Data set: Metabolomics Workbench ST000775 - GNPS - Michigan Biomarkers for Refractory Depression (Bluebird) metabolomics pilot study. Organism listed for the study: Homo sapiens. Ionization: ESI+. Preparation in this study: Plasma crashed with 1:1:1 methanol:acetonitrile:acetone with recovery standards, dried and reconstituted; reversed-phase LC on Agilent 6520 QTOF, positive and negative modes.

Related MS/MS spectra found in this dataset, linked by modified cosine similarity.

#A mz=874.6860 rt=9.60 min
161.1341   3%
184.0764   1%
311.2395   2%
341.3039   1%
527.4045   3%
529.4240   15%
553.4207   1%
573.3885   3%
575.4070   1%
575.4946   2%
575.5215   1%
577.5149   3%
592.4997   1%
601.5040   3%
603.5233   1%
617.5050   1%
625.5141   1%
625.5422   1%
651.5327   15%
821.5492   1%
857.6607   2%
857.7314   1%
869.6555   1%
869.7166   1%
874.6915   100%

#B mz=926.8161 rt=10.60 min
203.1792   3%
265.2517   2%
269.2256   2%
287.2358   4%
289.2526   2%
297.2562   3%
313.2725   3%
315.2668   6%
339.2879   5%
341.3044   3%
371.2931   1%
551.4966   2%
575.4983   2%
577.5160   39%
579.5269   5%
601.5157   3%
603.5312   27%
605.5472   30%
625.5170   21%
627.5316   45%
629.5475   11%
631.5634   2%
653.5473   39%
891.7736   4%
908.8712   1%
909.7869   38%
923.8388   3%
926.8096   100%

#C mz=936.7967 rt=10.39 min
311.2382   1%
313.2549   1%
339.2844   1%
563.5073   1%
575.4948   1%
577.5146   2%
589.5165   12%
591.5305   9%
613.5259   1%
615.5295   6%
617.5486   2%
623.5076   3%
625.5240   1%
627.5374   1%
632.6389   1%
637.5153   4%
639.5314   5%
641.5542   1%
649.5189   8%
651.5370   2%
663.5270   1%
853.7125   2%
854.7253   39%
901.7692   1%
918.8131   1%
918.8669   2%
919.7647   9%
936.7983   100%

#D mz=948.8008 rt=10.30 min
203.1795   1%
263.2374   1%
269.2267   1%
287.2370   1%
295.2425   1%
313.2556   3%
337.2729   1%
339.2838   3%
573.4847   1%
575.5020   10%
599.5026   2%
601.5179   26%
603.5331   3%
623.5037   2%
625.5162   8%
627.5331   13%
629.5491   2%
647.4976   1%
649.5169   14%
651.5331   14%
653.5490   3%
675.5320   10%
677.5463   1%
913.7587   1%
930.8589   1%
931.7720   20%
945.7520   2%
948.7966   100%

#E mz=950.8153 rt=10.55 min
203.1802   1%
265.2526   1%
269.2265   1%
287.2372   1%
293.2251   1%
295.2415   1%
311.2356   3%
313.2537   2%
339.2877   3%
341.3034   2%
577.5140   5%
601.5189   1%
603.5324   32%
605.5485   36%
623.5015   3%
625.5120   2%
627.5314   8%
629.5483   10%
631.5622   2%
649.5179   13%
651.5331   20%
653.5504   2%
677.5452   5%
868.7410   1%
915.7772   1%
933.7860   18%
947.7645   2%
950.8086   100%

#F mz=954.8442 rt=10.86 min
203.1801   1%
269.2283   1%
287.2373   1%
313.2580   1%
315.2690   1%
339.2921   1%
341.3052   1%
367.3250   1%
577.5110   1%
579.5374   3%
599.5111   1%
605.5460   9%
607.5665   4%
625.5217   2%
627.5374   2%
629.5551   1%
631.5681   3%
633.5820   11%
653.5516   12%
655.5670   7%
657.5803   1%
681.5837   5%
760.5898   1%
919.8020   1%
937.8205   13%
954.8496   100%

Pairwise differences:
E to F: +4.0289, +H4
D to E: +2.0145, +H2
B to E: +23.9992, +C2
C to E: +14.0186, +CH2
A to E: +76.1293, +C5H16

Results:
F: triacylglycerol; TG 58:5; C61H108O6; [M+NH4]+.
E: Lipid: TG 58:7 (C61H104O6, [M+NH4]+).
D: Lipid: TG 58:8 (C61H102O6, [M+NH4]+).
B: [M+NH4]+ of TG 56:5, C59H104O6 (rule-based lipid annotation).
C: The ion is C60H106NO6+. Class: Glycerolipids.
A: The ion is C56H92NO6+. Class: Glycerolipids. (p = 1.00)
